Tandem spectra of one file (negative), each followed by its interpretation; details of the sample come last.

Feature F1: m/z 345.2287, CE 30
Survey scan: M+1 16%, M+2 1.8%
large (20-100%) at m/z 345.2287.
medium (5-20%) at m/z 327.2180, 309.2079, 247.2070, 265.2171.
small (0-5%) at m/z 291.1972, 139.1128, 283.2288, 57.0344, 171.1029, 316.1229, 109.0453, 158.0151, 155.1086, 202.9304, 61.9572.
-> Likely formula C18H34O6 ([M-H]-, ion C18H33O6-). Class: Fatty Acyls. Estimated probability 1.00. RT = 10.9 min.
Structure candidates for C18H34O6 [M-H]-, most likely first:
  0.30 Phloionic acid, O=C(O)CCCCCCCC(O)C(O)CCCCCCCC(=O)O
  0.03 O=C(O)CCCCCCCCC(O)C(O)CCCCCCC(=O)O (in silico)
  0.67 something else
Fragment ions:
  57.0344 C3H5O-
  139.1128 C9H15O-
  171.1029 C9H15O3- loss of C9H18O3
  247.2070 C17H27O- loss of CH6O5
  265.2171 C17H29O2- loss of CH4O4
  283.2288 C17H31O3- loss of CH2O3
  291.1972 C18H27O3- loss of 3 H2O
  309.2079 C18H29O4- loss of 2 H2O
  327.2180 C18H31O5- loss of H2O
  345.2287 C18H33O6- (precursor)

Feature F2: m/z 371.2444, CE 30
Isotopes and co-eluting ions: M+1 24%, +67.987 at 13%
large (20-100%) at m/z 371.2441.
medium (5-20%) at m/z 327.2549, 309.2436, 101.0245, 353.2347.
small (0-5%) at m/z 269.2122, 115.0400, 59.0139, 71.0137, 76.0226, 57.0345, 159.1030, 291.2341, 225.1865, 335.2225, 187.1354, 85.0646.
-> Likely formula C20H36O6 ([M-H]-, ion C20H35O6-). Estimated probability 0.94. RT = 11.9 min.
Fragment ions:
  57.0345 C3H5O-
  59.0139 C2H3O2-
  71.0137 C3H3O2-
  101.0245 C4H5O3-
  115.0400 C5H7O3-
  159.1030 C8H15O3-
  225.1865 C14H25O2- loss of C6H10O4
  269.2122 C16H29O3- loss of C4H6O3
  291.2341 C19H31O2- loss of CH4O4
  309.2436 C19H33O3- loss of CH2O3
  327.2549 C19H35O4- loss of CO2
  335.2225 C20H31O4- loss of 2 H2O
  353.2347 C20H33O5- loss of H2O
  371.2441 C20H35O6- (precursor)

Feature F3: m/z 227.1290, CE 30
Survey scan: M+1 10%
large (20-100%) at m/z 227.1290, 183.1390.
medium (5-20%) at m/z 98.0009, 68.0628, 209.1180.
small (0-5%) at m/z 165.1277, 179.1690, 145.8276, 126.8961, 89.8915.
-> Composition C12H19O4-; not identified further. Class: Fatty Acyls. Estimated probability 1.00. RT = 12.2 min.
Fragment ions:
  98.0009 C4H2O3-•
  165.1277 C11H17O- loss of CH2O3
  183.1390 C11H19O2- loss of CO2
  209.1180 C12H17O3- loss of H2O
  227.1290 C12H19O4- (precursor)

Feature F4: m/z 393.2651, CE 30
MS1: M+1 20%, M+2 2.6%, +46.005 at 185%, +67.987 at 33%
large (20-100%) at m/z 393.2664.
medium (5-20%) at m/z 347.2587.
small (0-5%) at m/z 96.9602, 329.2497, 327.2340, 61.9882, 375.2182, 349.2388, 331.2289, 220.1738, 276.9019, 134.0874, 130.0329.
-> Composition C23H37O5-; not identified further. Class: Steroids and steroid derivatives. Estimated probability 0.95. RT = 12.0 min.
Fragment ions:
  327.2340 C22H31O2- loss of CH6O3
  329.2497 C22H33O2- loss of CH2O2 + H2O
  331.2289 C21H31O3- loss of C2H6O2
  347.2587 C22H35O3- loss of CH2O2
  349.2388 C21H33O4- loss of C2H4O
  393.2664 C23H37O5- (precursor)

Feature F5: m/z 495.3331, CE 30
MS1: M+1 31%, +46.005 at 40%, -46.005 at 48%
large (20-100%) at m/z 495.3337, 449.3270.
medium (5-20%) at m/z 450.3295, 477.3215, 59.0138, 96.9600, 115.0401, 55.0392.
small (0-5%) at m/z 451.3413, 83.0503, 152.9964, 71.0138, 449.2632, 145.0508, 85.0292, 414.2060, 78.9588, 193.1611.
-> Composition C28H47O7-; not identified further. Class: Steroids and steroid derivatives. Estimated probability 0.97. RT = 13.2 min.
Fragment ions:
  59.0138 C2H3O2-
  83.0503 C5H7O-
  115.0401 C5H7O3-
  449.3270 C27H45O5- loss of CH2O2
  451.3413 C27H47O5- loss of CO2
  477.3215 C28H45O6- loss of H2O
  495.3337 C28H47O7- (precursor)

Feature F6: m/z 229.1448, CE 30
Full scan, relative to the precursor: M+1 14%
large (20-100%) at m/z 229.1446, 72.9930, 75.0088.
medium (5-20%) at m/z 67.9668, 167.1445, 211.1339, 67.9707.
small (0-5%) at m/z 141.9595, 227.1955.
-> Composition C12H21O4-; not identified further. Estimated probability 1.00. RT = 11.7 min.
Fragment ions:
  72.9930 C2HO3- loss of C10H20O
  75.0088 C2H3O3- loss of C10H18O
  167.1445 C11H19O- loss of CH2O3
  211.1339 C12H19O3- loss of H2O
  229.1446 C12H21O4- (precursor)

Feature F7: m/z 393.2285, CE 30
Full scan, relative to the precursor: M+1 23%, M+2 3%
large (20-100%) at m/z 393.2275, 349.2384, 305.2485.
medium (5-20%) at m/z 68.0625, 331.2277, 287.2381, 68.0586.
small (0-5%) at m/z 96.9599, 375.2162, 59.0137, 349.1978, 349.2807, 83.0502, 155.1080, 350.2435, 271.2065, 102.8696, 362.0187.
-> Likely formula C22H34O6 ([M-H]-, ion C22H33O6-). Estimated probability 0.94. RT = 12.4 min.
Structure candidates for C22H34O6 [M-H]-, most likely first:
  0.10 CC(=CCCC(C)CCC(=O)O)CCC=C(CCC=C(C)CC(=O)O)C(=O)O
  0.90 something else
Fragment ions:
  59.0137 C2H3O2-
  83.0502 C5H7O-
  155.1080 C9H15O2-
  271.2065 C19H27O- loss of C3H6O5
  287.2381 C20H31O- loss of C2H2O5
  305.2485 C20H33O2- loss of C2O4
  331.2277 C21H31O3- loss of CH2O3
  349.2384 C21H33O4- loss of CO2
  375.2162 C22H31O5- loss of H2O
  393.2275 C22H33O6- (precursor)

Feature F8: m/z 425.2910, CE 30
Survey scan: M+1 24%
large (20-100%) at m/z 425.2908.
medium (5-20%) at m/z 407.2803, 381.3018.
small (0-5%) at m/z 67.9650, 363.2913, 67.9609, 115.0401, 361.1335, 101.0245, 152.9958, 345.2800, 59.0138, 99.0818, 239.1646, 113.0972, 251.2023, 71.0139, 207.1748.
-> Composition C24H41O6-; not identified further. Estimated probability 0.91. RT = 12.8 min.
Fragment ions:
  59.0138 C2H3O2-
  71.0139 C3H3O2-
  99.0818 C6H11O-
  101.0245 C4H5O3-
  113.0972 C7H13O-
  115.0401 C5H7O3-
  207.1748 C14H23O-
  239.1646 C14H23O3- loss of C10H18O3
  251.2023 C16H27O2- loss of C8H14O4
  345.2800 C23H37O2- loss of CH4O4
  363.2913 C23H39O3- loss of CH2O3
  381.3018 C23H41O4- loss of CO2
  407.2803 C24H39O5- loss of H2O
  425.2908 C24H41O6- (precursor)

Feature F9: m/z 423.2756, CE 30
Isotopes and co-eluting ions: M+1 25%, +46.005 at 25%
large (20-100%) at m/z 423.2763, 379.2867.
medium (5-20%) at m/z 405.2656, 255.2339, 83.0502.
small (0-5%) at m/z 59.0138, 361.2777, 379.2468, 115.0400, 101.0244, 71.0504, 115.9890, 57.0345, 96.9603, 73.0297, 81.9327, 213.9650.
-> Composition C24H39O6-; not identified further. Estimated probability 1.00. RT = 12.2 min.
Fragment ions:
  57.0345 C3H5O-
  59.0138 C2H3O2-
  71.0504 C4H7O-
  73.0297 C3H5O2-
  83.0502 C5H7O-
  101.0244 C4H5O3-
  115.0400 C5H7O3-
  255.2339 C16H31O2- loss of C8H8O4
  379.2867 C23H39O4- loss of CO2
  405.2656 C24H37O5- loss of H2O
  423.2763 C24H39O6- (precursor)

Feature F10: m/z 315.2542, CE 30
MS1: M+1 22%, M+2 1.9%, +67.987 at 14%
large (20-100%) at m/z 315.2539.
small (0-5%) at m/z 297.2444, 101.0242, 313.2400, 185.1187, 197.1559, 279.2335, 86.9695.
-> Composition C18H35O4-; not identified further. Estimated probability 1.00. RT = 12.6 min.
Fragment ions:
  101.0242 C4H5O3-
  185.1187 C10H17O3- loss of C8H18O
  279.2335 C18H31O2- loss of 2 H2O
  297.2444 C18H33O3- loss of H2O
  315.2539 C18H35O4- (precursor)

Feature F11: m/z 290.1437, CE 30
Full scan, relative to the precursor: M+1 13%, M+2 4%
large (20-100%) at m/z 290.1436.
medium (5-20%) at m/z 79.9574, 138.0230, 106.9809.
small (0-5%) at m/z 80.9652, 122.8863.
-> Likely formula C13H25NO4S ([M-H]-, ion C13H24NO4S-). Estimated probability 0.98. RT = 10.8 min.
Fragment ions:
  80.9652 HO3S-
  106.9809 C2H3O3S- loss of C11H21NO
  138.0230 C3H8NO3S- loss of C10H16O
  290.1436 C13H24NO4S- (precursor)

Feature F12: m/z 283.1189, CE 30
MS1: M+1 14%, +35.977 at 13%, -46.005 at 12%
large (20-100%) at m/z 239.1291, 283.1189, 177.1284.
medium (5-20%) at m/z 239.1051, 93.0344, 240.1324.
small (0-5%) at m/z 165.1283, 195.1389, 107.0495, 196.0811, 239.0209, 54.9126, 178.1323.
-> Composition C14H19O6-; not identified further. Estimated probability 1.00. RT = 11.0 min.
Fragment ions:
  93.0344 C6H5O- loss of C8H14O5
  165.1283 C11H17O- loss of C3H2O5
  177.1284 C12H17O- loss of C2H2O5
  239.1291 C13H19O4- loss of CO2
  283.1189 C14H19O6- (precursor)

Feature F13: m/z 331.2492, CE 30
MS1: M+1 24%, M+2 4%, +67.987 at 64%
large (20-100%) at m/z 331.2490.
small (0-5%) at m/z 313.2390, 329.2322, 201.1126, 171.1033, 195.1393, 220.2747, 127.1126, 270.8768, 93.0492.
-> Likely formula C18H36O5 ([M-H]-, ion C18H35O5-). Class: Fatty Acyls. Estimated probability 0.97. RT = 11.8 min.
Structure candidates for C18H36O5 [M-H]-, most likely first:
  0.42 9,10,12-trihydroxyoctadecanoic acid, CCCCCCC(O)CC(O)C(O)CCCCCCCC(=O)O
  0.23 Isophloionolic acid, O=C(O)CCCCCCCC(O)C(O)CCCCCCCCO
  0.07 9,10,13-trihydroxystearic acid, CCCCCC(O)CCC(O)C(O)CCCCCCCC(=O)O
  0.06 9,10,14-trihydroxyoctadecanoic acid, CCCCC(O)CCCC(O)C(O)CCCCCCCC(=O)O
  0.22 something else
Fragment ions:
  127.1126 C8H15O-
  171.1033 C9H15O3- loss of C9H20O2
  201.1126 C10H17O4- loss of C8H18O
  313.2390 C18H33O4- loss of H2O
  331.2490 C18H35O5- (precursor)

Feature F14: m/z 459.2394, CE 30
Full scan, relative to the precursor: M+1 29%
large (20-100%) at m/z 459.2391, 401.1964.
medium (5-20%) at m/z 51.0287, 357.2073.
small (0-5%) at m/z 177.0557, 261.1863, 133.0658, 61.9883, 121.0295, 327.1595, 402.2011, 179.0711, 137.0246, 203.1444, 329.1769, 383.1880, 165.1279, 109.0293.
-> Composition C26H35O7-; not identified further. Estimated probability 0.98. RT = 11.3 min.
Fragment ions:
  109.0293 C6H5O2-
  121.0295 C7H5O2-
  133.0658 C9H9O-
  137.0246 C7H5O3-
  165.1279 C11H17O-
  177.0557 C10H9O3-
  179.0711 C10H11O3-
  203.1444 C14H19O-
  261.1863 C17H25O2- loss of C9H10O5
  327.1595 C20H23O4- loss of C6H12O3
  329.1769 C20H25O4- loss of C6H10O3
  357.2073 C22H29O4- loss of C4H6O3
  383.1880 C23H27O5- loss of C3H8O2
  401.1964 C23H29O6- loss of C3H6O
  459.2391 C26H35O7- (precursor)

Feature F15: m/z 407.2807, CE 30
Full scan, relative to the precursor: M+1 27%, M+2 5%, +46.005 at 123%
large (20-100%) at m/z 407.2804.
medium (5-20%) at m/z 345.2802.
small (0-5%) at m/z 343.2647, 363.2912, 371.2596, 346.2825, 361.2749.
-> Composition C24H39O5-; not identified further. Class: Steroids and steroid derivatives. Estimated probability 1.00. RT = 11.3 min.
Fragment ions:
  343.2647 C23H35O2- loss of CH2O2 + H2O
  345.2802 C23H37O2- loss of CH2O3
  361.2749 C23H37O3- loss of CH2O2
  363.2912 C23H39O3- loss of CO2
  371.2596 C24H35O3- loss of 2 H2O
  407.2804 C24H39O5- (precursor)

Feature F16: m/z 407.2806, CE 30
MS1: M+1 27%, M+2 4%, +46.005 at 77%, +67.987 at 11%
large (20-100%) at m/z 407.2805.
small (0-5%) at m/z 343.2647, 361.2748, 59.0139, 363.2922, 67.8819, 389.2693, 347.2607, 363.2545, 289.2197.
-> Composition C24H39O5-; not identified further. Estimated probability 0.99. RT = 12.3 min.
Fragment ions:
  59.0139 C2H3O2-
  343.2647 C23H35O2- loss of CH2O2 + H2O
  347.2607 C22H35O3- loss of C2H4O2
  361.2748 C23H37O3- loss of CH2O2
  363.2545 C22H35O4- loss of C2H4O
  389.2693 C24H37O4- loss of H2O
  407.2805 C24H39O5- (precursor)

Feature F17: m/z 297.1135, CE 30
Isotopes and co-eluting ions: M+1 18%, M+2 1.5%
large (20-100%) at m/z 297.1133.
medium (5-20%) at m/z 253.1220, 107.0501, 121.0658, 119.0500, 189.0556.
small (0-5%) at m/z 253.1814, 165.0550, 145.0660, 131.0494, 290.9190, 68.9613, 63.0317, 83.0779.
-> Level 2: Enterolactone | C18H18O4 | [M-H]- | O=C1OCC(Cc2cccc(O)c2)C1Cc1cccc(O)c1. (Lignans, neolignans and related compounds > Furanoid lignans). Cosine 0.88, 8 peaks. RT = 11.2 min.
Fragment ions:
  107.0501 C7H7O- from *Cc1cccc(O)c1
  119.0500 C8H7O- loss of C10H10O3
  121.0658 C8H9O- loss of C10H8O3
  131.0494 C9H7O- loss of C9H10O3
  145.0660 C10H9O- loss of C8H8O3
  165.0550 C9H9O3- loss of C9H8O
  189.0556 C11H9O3- loss of C7H8O
  253.1220 C17H17O2- loss of CO2
  297.1133 C18H17O4- (precursor)

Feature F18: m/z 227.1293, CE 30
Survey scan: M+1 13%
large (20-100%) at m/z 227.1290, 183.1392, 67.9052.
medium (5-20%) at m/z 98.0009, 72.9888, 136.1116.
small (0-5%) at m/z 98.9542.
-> Likely formula C12H20O4 ([M-H]-, ion C12H19O4-). Estimated probability 0.95. RT = 12.0 min.
Fragment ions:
  98.0009 C4H2O3-•
  183.1392 C11H19O2- loss of CO2
  227.1290 C12H19O4- (precursor)

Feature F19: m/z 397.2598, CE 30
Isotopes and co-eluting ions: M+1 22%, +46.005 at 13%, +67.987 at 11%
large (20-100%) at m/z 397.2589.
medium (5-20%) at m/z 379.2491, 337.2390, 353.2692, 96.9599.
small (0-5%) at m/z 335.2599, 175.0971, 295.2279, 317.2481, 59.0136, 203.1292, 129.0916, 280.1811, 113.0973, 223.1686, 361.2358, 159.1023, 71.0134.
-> Composition C22H37O6-; not identified further. Estimated probability 0.99. RT = 12.4 min.
Fragment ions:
  59.0136 C2H3O2-
  71.0134 C3H3O2-
  113.0973 C7H13O-
  129.0916 C7H13O2-
  159.1023 C8H15O3-
  175.0971 C8H15O4-
  203.1292 C10H19O4- loss of C12H18O2
  295.2279 C18H31O3- loss of C4H6O3
  317.2481 C21H33O2- loss of CH4O4
  335.2599 C21H35O3- loss of CH2O3
  337.2390 C20H33O4- loss of C2H4O2
  353.2692 C21H37O4- loss of CO2
  379.2491 C22H35O5- loss of H2O
  397.2589 C22H37O6- (precursor)

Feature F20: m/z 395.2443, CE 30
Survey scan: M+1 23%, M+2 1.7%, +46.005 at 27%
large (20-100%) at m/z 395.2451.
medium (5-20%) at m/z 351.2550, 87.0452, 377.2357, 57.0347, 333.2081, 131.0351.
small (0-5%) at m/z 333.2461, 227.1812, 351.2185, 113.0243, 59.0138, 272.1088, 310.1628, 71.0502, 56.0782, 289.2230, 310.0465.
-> Composition C22H35O6-; not identified further. Estimated probability 0.93. RT = 11.3 min.
Fragment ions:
  57.0347 C3H5O-
  59.0138 C2H3O2-
  71.0502 C4H7O-
  87.0452 C4H7O2-
  113.0243 C5H5O3-
  131.0351 C5H7O4-
  227.1812 C17H23- loss of C5H12O6
  333.2081 C20H29O4- loss of C2H6O2
  351.2185 C20H31O5- loss of C2H4O
  351.2550 C21H35O4- loss of CO2
  395.2451 C22H35O6- (precursor)

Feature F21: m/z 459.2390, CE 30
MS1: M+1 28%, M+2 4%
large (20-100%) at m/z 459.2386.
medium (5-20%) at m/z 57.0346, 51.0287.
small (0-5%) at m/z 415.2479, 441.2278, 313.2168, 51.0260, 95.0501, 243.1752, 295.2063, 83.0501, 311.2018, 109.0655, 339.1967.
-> Likely formula C26H36O7 ([M-H]-, ion C26H35O7-). Estimated probability 0.96. RT = 11.8 min.
Fragment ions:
  57.0346 C3H5O-
  83.0501 C5H7O-
  95.0501 C6H7O-
  109.0655 C7H9O-
  243.1752 C17H23O-
  295.2063 C21H27O- loss of C5H8O6
  311.2018 C21H27O2- loss of C5H8O5
  313.2168 C21H29O2- loss of C5H6O5
  339.1967 C22H27O3- loss of C4H8O4
  415.2479 C25H35O5- loss of CO2
  441.2278 C26H33O6- loss of H2O
  459.2386 C26H35O7- (precursor)

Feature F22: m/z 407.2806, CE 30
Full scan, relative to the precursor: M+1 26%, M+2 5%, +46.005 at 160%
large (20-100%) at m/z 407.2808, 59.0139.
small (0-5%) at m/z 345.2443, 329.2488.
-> Composition C24H39O5-; not identified further. Class: Steroids and steroid derivatives. Estimated probability 1.00. RT = 11.0 min.
Fragment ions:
  59.0139 C2H3O2-
  345.2443 C22H33O3- loss of C2H6O2
  407.2808 C24H39O5- (precursor)

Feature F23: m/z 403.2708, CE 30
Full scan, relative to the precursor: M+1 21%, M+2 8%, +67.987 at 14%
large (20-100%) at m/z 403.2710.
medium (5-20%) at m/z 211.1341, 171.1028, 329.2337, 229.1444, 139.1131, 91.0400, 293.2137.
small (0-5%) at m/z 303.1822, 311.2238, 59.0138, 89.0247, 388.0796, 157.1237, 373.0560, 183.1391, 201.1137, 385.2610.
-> Composition C21H39O7-; not identified further. Estimated probability 1.00. RT = 10.8 min.
Fragment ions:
  59.0138 C2H3O2-
  89.0247 C3H5O3-
  91.0400 C3H7O3-
  139.1131 C9H15O-
  157.1237 C9H17O2-
  171.1028 C9H15O3-
  183.1391 C11H19O2-
  201.1137 C10H17O4-
  211.1341 C12H19O3- loss of C9H20O4
  229.1444 C12H21O4- loss of C9H18O3
  303.1822 C15H27O6- loss of C6H12O
  311.2238 C18H31O4- loss of C3H8O3
  329.2337 C18H33O5- loss of C3H6O2
  385.2610 C21H37O6- loss of H2O
  403.2710 C21H39O7- (precursor)

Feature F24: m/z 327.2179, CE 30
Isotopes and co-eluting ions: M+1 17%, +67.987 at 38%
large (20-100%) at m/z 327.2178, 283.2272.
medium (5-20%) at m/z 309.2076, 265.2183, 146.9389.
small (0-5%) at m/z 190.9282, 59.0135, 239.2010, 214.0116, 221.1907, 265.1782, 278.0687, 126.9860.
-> Likely formula C18H32O5 ([M-H]-, ion C18H31O5-). Estimated probability 0.87. RT = 11.7 min.
Structure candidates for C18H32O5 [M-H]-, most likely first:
  0.12 O=C(O)CCCCCCCC1OC1CCCCCCCC(=O)O
  0.88 something else
Fragment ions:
  59.0135 C2H3O2-
  221.1907 C15H25O- loss of C3H6O4
  239.2010 C15H27O2- loss of C3H4O3
  265.2183 C17H29O2- loss of CH2O3
  283.2272 C17H31O3- loss of CO2
  309.2076 C18H29O4- loss of H2O
  327.2178 C18H31O5- (precursor)

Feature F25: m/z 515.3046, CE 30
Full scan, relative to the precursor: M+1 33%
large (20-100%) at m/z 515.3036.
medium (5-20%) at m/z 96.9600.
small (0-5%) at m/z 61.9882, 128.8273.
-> Likely formula C27H48O7S ([M-H]-, ion C27H47O7S-). Class: Steroids and steroid derivatives. Estimated probability 0.94. RT = 12.6 min.
Structure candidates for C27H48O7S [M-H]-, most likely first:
  0.15 CC(CO)CCCC(C)C1CCC2C3C(O)CC4C(O)C(OS(=O)(=O)O)CCC4(C)C3CCC12C
  0.11 CC(CCCC(C)C1CCC2C3C(O)CC4C(O)C(O)CCC4(C)C3CCC12C)COS(=O)(=O)O
  0.06 CC(C)C(CCC(C)C1CC(O)C2C3CC(O)C4CC(O)CCC4(C)C3CCC12C)OS(=O)(=O)O
  0.04 CC(CCCC(C)C1CCC2C1(C)CCC1C3(C)CCC(O)CC3CC(O)C12O)COS(=O)(=O)O
  0.64 something else
Fragment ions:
  96.9600 HO4S-
  515.3036 C27H47O7S- (precursor)

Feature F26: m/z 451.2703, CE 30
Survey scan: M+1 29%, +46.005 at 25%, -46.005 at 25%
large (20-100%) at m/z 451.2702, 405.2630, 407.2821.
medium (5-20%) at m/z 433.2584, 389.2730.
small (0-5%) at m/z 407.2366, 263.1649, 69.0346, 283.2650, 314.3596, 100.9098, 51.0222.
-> Composition C25H39O7-; not identified further. Estimated probability 1.00. RT = 11.8 min.
Fragment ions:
  69.0346 C4H5O-
  263.1649 C16H23O3- loss of C9H16O4
  283.2650 C18H35O2- loss of C7H4O5
  405.2630 C24H37O5- loss of CH2O2
  407.2821 C24H39O5- loss of CO2
  433.2584 C25H37O6- loss of H2O
  451.2702 C25H39O7- (precursor)

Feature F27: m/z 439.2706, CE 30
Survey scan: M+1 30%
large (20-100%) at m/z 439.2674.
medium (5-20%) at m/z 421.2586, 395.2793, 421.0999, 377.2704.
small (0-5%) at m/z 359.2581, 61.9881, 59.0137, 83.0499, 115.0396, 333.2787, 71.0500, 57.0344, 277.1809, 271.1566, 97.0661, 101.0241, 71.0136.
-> Composition C24H39O7-; not identified further. Estimated probability 0.99. RT = 12.2 min.
Fragment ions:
  57.0344 C3H5O-
  59.0137 C2H3O2-
  71.0136 C3H3O2-
  71.0500 C4H7O-
  83.0499 C5H7O-
  97.0661 C6H9O-
  101.0241 C4H5O3-
  115.0396 C5H7O3-
  277.1809 C17H25O3- loss of C7H14O4
  333.2787 C22H37O2- loss of C2H2O5
  359.2581 C23H35O3- loss of CH4O4
  377.2704 C23H37O4- loss of CH2O3
  395.2793 C23H39O5- loss of CO2
  421.2586 C24H37O6- loss of H2O
  439.2674 C24H39O7- (precursor)

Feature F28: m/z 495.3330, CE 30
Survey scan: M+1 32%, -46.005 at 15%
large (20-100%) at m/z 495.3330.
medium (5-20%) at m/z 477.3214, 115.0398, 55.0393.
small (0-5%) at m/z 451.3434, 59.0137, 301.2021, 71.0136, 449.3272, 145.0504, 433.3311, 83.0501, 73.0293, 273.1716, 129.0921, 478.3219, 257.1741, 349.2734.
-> Composition C28H47O7-; not identified further. Estimated probability 0.98. RT = 12.9 min.
Fragment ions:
  59.0137 C2H3O2-
  71.0136 C3H3O2-
  73.0293 C3H5O2-
  83.0501 C5H7O-
  115.0398 C5H7O3-
  129.0921 C7H13O2-
  145.0504 C6H9O4-
  273.1716 C14H25O5-
  301.2021 C16H29O5- loss of C12H18O2
  349.2734 C22H37O3- loss of C6H10O4
  433.3311 C27H45O4- loss of CH2O3
  449.3272 C27H45O5- loss of CH2O2
  451.3434 C27H47O5- loss of CO2
  477.3214 C28H45O6- loss of H2O
  495.3330 C28H47O7- (precursor)

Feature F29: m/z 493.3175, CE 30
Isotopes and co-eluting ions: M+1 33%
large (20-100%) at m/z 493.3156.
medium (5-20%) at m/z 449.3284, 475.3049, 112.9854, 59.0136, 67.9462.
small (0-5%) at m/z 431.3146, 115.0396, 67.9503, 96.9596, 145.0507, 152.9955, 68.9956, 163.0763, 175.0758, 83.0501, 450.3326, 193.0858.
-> Composition C28H45O7-; not identified further. Estimated probability 0.97. RT = 12.7 min.
Fragment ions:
  59.0136 C2H3O2-
  83.0501 C5H7O-
  115.0396 C5H7O3-
  145.0507 C6H9O4-
  163.0763 C10H11O2-
  175.0758 C11H11O2-
  431.3146 C27H43O4- loss of CH2O3
  449.3284 C27H45O5- loss of CO2
  475.3049 C28H43O6- loss of H2O
  493.3156 C28H45O7- (precursor)

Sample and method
Acquired on: Thermo Scientific Q Exactive Plus
